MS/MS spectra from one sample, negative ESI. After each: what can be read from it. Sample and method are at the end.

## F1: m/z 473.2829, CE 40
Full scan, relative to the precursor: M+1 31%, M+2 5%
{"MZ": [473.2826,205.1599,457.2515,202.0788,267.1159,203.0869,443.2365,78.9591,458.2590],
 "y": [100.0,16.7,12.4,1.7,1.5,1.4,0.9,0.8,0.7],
 "label": ["precursor","C14H21O-","C27H38O4P- (CH4 lost)","","C14H20O3P-","","C26H36O4P- (C2H6 lost)","O3P-",""]}
Call: C28H42O4P-; most likely C28H43O4P as [M-H]-. No structure assigned. Elutes at 20 s.
Candidates for C28H43O4P [M-H]-, with the chance of each: bis(2,4-ditert-butylphenyl) hydrogen phosphate, CC(C)(C)c1ccc(OP(=O)(O)Oc2ccc(C(C)(C)C)cc2C(C)(C)C)c(C(C)(C)C)c1: 0.44 | bis(3,5-ditert-butyl-4-hydroxyphenyl)phosphinic acid, CC(C)(C)c1cc(P(=O)(O)c2cc(C(C)(C)C)c(O)c(C(C)(C)C)c2)cc(C(C)(C)C)c1O: 0.11 | bis(3,5-ditert-butylphenyl) hydrogen phosphate, CC(C)(C)c1cc(OP(=O)(O)Oc2cc(C(C)(C)C)cc(C(C)(C)C)c2)cc(C(C)(C)C)c1: 0.04 | none of these: 0.41

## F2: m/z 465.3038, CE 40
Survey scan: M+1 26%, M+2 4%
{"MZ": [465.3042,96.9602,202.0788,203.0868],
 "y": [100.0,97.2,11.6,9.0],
 "label": ["precursor","HO4S-","",""]}
Call: [M-H]- of C27H46O4S: cholesterol sulfate, CC(C)CCCC(C)C1CCC2C3CC=C4CC(OS(=O)(=O)O)CCC4(C)C3CCC12C, or an isomer much like it. Elutes at 21 s.
Candidates for C27H46O4S [M-H]-, with the chance of each: cholesterol sulfate, CC(C)CCCC(C)C1CCC2C3CC=C4CC(OS(=O)(=O)O)CCC4(C)C3CCC12C: 0.34 | CC(C)CCCC(C)C1CCC2C3CC=C4C(OS(=O)(=O)O)CCCC4(C)C3CCC12C: 0.04 | CC(CCC(C)(C)C)C1CCC2C3CC=C4CC(OS(=O)(=O)O)CCC4(C)C3CCC12C: 0.03 | none of these: 0.59

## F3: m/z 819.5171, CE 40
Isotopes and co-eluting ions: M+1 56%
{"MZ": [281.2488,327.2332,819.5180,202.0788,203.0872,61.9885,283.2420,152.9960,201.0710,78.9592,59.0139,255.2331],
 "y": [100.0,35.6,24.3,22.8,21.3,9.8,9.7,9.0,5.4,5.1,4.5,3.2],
 "label": ["C18H33O2-","C22H31O2-","precursor","","","","","C3H6O5P-","","O3P-","C2H3O2-",""]}
Call: [M-H]- of PG 18:1_22:6, C46H77O10P (rule-based lipid annotation). Elutes at 21 s.

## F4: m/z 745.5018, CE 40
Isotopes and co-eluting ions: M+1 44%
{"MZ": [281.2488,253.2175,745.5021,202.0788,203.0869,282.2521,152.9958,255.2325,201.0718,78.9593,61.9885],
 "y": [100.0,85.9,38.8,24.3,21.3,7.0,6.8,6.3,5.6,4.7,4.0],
 "label": ["C18H33O2-","C16H29O2-","precursor","","","","C3H6O5P-","C16H31O2-","","O3P-",""]}
Call: Head-group and chain ions give phosphatidylglycerol (or its isomer BMP): PG 16:1_18:1, C40H75O10P, [M-H]-. Chain lengths come from the fragments; sn-positions and double-bond positions are open. Elutes at 22 s.

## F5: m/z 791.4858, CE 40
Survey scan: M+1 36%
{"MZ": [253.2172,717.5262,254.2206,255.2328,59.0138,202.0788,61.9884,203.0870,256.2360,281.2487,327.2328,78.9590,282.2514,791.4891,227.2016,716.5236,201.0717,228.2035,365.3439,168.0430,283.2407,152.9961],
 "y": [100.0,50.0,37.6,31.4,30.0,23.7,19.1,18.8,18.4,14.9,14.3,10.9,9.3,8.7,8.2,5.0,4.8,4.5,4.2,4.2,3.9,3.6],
 "label": ["C16H29O2-","","","C16H31O2-","C2H3O2-","","","","","C18H33O2-","C22H31O2-","O3P-","","precursor","C14H27O2-","","","","","","",""]}
Call: phosphatidylglycerol (or its isomer BMP); PG 16:1_22:6; C44H73O10P; [M-H]-. Double-bond positions are not determined. Elutes at 22 s.

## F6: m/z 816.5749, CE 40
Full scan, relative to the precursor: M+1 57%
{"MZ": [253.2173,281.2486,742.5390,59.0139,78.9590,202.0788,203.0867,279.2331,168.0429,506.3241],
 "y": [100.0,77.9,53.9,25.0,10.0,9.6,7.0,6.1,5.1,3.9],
 "label": ["C16H29O2-","C18H33O2-","C41H77NO8P- (C3H6O2 lost)","C2H3O2-","O3P-","","","C18H31O2-","C4H11NO4P-",""]}
Call: Fragments are those of a phosphatidylcholine. Mass fits PC 16:1_18:1, C42H80NO8P, as [M+CH3COO]-. Elutes at 22 s.

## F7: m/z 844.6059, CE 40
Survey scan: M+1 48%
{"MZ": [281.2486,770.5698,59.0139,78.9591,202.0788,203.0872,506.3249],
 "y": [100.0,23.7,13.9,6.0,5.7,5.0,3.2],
 "label": ["C18H33O2-","C43H81NO8P- (C3H6O2 lost)","C2H3O2-","O3P-","","",""]}
Call: Lipid: PC 18:1_18:1 (C44H84NO8P, [M+CH3COO]-). Elutes at 22 s.

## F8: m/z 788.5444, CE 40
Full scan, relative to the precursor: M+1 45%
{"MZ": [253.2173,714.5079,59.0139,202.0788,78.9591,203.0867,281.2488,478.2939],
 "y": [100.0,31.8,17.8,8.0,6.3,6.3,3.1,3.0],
 "label": ["C16H29O2-","C39H73NO8P- (C3H6O2 lost)","C2H3O2-","","O3P-","","",""]}
Call: Lipid: PC 16:1_16:1 (C40H76NO8P, [M+CH3COO]-). Chain lengths come from the fragments; sn-positions and double-bond positions are open. Elutes at 23 s.

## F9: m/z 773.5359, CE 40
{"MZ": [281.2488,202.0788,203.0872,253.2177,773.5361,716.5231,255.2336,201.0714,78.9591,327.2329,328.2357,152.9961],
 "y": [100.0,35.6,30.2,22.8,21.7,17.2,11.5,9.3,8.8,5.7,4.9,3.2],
 "label": ["C18H33O2-","","","C16H29O2-","precursor","","C16H31O2-","","O3P-","C22H31O2-","",""]}
Call: Level 3: PG 18:1_18:1 | C42H79O10P | [M-H]-. Elutes at 23 s.

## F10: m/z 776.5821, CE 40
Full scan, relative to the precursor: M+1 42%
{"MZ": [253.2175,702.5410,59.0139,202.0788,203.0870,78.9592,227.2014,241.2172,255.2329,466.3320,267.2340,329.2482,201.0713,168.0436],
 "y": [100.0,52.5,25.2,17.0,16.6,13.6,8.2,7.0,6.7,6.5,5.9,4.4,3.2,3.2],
 "label": ["C16H29O2-","","C2H3O2-","","","O3P-","C14H27O2-","C15H29O2-","C16H31O2-","","C17H31O2-","C22H33O2-","",""]}
Call: C42H83NO9P-; most likely C40H80NO7P as [M+CH3COO]-. No structure assigned. Likely class: Glycerophospholipids. Elutes at 23 s.

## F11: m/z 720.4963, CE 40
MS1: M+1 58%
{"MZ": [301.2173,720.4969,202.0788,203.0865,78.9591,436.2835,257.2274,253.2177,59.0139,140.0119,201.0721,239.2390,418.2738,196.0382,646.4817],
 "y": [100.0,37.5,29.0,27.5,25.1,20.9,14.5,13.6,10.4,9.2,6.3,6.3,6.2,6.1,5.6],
 "label": ["C20H29O2-","precursor","","","O3P-","C21H43NO6P-","C19H29-","C16H29O2-","C2H3O2-","C2H7NO4P-","","C16H31O-","C21H41NO5P-","C5H11NO5P-",""]}
Call: C41H71NO7P-; most likely C41H72NO7P as [M-H]-. No structure assigned. Elutes at 24 s.

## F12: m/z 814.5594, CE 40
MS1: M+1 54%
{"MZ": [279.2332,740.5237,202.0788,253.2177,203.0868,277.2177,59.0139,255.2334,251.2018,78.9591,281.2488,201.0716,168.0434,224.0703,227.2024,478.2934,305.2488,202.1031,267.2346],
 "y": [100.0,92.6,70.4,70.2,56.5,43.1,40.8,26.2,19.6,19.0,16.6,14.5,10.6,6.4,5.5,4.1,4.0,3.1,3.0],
 "label": ["C18H31O2-","C41H75NO8P- (C3H6O2 lost)","","C16H29O2-","","C18H29O2-","C2H3O2-","C16H31O2-","C16H27O2-","O3P-","C18H33O2-","","C4H11NO4P-","C7H15NO5P-","C14H27O2-","C23H45NO7P-","","",""]}
Call: PC 34:3, C42H78NO8P, [M+CH3COO]-; phosphatidylcholine by its class-specific fragments. Elutes at 24 s.

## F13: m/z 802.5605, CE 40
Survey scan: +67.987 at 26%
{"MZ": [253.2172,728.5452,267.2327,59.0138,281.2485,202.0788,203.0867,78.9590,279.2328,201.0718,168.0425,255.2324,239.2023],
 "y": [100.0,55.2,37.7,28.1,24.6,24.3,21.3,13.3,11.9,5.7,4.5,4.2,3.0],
 "label": ["C16H29O2-","","C17H31O2-","C2H3O2-","C18H33O2-","","","O3P-","C18H31O2-","","C4H11NO4P-","C16H31O2-",""]}
Call: C43H81NO10P-; most likely C42H80NO8P as [M+HCOO]-. No structure assigned. Elutes at 24 s.

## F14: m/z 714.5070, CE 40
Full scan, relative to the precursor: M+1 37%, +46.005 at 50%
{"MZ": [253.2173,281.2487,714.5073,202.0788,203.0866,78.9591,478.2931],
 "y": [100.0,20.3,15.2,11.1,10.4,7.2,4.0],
 "label": ["C16H29O2-","C18H33O2-","precursor","","","O3P-","C23H45NO7P-"]}
Call: [M-H]- of PE 16:1_18:1, C39H74NO8P (rule-based lipid annotation). Chain lengths come from the fragments; sn-positions and double-bond positions are open. May be an in-source fragment of F8. Elutes at 25 s.

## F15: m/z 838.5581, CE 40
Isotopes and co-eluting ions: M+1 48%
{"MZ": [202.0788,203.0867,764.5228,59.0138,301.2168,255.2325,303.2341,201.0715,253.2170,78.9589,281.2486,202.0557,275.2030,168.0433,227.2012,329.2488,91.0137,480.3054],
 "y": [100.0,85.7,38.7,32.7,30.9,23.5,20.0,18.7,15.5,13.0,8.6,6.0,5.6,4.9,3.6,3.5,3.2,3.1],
 "label": ["","","","C2H3O2-","C20H29O2-","C16H31O2-","","","C16H29O2-","O3P-","C18H33O2-","","","","","","",""]}
Call: Ion formula C44H82NNaO10P-; adduct and structure open. This ion alone may not settle the call. Elutes at 25 s.

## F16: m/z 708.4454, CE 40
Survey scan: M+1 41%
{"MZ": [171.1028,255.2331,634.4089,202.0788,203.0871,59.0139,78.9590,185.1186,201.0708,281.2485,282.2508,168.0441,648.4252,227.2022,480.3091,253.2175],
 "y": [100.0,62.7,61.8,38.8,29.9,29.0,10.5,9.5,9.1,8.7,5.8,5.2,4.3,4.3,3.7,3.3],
 "label": ["C9H15O3-","C16H31O2-","C32H61NO9P- (C3H6O2 lost)","","","C2H3O2-","O3P-","C10H17O3-","","C18H33O2-","","C4H11NO4P-","C33H63NO9P- (C2H4O2 lost)","C14H27O2-","",""]}
Call: Ion formula C35H67NO11P-; adduct and structure open. Elutes at 25 s.

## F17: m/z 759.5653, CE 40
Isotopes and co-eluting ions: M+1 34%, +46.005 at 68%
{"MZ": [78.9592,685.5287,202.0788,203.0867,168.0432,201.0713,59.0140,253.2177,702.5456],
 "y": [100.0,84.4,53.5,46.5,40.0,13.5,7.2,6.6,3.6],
 "label": ["O3P-","C38H74N2O6P- (C3H6O2 lost)","","","C4H11NO4P-","","C2H3O2-","C16H29O2-",""]}
Call: Ion formula C41H80N2O8P-; adduct and structure open. Likely class: Sphingolipids. Elutes at 27 s.

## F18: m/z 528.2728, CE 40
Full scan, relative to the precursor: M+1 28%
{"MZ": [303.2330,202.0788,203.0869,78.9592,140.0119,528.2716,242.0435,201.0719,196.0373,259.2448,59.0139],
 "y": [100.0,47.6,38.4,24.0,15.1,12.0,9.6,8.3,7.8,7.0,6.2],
 "label": ["C20H31O2-","","","O3P-","C2H7NO4P-","precursor","C6H13NO7P-","","C5H11NO5P-","","C2H3O2-"]}
Call: C26H43NO8P-; most likely C26H44NO8P as [M-H]-. No structure assigned. Likely class: Glycerophospholipids. Elutes at 29 s.
Candidates for C26H44NO8P [M-H]-, with the chance of each: CCCCCC=CCC=CCC=CCC=CCCCC(=O)OC(COC=O)COP(=O)(O)OCCN (in silico): 0.12 | CCCCCC=CCC=CCC=CCC=CCCCC(=O)OCC(COP(=O)(O)OCCN)OC=O (in silico): 0.06 | none of these: 0.82

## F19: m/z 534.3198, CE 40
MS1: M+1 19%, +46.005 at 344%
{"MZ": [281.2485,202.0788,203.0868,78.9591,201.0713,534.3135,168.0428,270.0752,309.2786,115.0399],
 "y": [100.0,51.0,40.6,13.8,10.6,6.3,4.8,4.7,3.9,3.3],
 "label": ["C18H33O2-","","","O3P-","","","C4H11NO4P-","C8H17NO7P-","",""]}
Call: Best ion formula, uncertain: C26H49NO8P-. Elutes at 29 s.

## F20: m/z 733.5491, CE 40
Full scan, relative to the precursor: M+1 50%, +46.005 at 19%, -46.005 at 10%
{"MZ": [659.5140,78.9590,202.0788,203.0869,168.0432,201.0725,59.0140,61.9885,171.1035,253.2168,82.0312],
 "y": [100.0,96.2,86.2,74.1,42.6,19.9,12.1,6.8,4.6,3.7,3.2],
 "label": ["C36H72N2O6P- (C3H6O2 lost)","O3P-","","","C4H11NO4P-","","C2H3O2-","","C9H15O3-","",""]}
Call: Ion formula C39H78N2O8P-; adduct and structure open. Elutes at 30 s.

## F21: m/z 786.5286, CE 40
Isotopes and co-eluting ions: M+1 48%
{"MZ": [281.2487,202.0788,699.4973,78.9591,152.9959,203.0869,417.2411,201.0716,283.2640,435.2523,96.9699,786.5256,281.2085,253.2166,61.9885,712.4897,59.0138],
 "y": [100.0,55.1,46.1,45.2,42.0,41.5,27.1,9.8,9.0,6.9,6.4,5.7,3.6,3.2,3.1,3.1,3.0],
 "label": ["C18H33O2-","","C39H72O8P- (C3H5NO2 lost)","O3P-","C3H6O5P-","","C21H38O6P-","","C18H35O2-","C21H40O7P-","H2O4P-","precursor","","","","",""]}
Call: Lipid: PS 18:1_18:1 (C42H78NO10P, [M-H]-). Elutes at 31 s.

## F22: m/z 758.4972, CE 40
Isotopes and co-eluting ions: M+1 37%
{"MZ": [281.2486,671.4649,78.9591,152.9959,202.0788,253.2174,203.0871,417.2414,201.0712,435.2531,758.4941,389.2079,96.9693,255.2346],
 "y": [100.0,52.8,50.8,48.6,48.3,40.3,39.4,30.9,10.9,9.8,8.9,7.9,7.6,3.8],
 "label": ["C18H33O2-","C37H68O8P- (C3H5NO2 lost)","O3P-","C3H6O5P-","","C16H29O2-","","C21H38O6P-","","C21H40O7P-","precursor","","H2O4P-",""]}
Call: Head-group and chain ions give phosphatidylserine: PS 16:1_18:1, C40H74NO10P, [M-H]-. Elutes at 31 s.

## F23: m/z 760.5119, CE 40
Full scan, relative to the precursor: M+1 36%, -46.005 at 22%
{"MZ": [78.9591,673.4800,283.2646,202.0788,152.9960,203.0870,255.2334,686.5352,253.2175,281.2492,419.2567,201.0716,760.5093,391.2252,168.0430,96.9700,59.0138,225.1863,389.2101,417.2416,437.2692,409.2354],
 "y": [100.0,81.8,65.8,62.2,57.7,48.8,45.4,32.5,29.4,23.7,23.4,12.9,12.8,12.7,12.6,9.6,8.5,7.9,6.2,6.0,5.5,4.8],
 "label": ["O3P-","C37H70O8P- (C3H5NO2 lost)","C18H35O2-","","C3H6O5P-","","C16H31O2-","","C16H29O2-","C18H33O2-","C21H40O6P-","","precursor","C19H36O6P-","C4H11NO4P-","H2O4P-","C2H3O2-","C14H25O2-","C19H34O6P-","C21H38O6P-","","C19H38O7P-"]}
Call: Fragments are those of a phosphatidylserine. Mass fits PS 34:1, C40H76NO10P, as [M-H]-. Elutes at 32 s.

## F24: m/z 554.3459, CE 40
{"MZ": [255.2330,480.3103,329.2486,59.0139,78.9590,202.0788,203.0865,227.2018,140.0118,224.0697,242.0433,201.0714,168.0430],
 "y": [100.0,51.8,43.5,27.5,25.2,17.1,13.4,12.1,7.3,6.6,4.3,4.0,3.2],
 "label": ["C16H31O2-","C23H47NO7P- (C3H6O2 lost)","","C2H3O2-","O3P-","","","C14H27O2-","C2H7NO4P-","C7H15NO5P-","C6H13NO7P-","",""]}
Call: Ion formula C26H53NO9P-; adduct and structure open. Likely class: Glycerophospholipids. Elutes at 32 s.

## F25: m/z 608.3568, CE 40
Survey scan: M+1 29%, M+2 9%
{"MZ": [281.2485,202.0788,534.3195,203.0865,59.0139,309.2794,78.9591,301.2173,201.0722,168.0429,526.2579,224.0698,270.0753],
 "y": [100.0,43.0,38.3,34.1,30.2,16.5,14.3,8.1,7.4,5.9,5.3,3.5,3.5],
 "label": ["C18H33O2-","","C26H49NO8P- (C3H6O2 lost)","","C2H3O2-","C20H37O2-","O3P-","C20H29O2-","","C4H11NO4P-","","",""]}
Call: Best ion formula, uncertain: C29H55NO10P-. Elutes at 32 s.

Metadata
MS platform: Thermo Orbitrap Exploris 120
Run type: pooled QC
Sample metadata: chromatography: HILIC; Atlantis Premier BEH Z-HILIC Column (2.1 × 100 mm, 1.7 μm); material: Tumor cells
Title: Metabolic Flux Analysis of Glycolysis and the Pentose Phosphate Pathway Using U-¹³C-Glucose Stable Isotope Tracing in Wild-type and sgTIGAR HT-29 Cl.16E Cells
Repository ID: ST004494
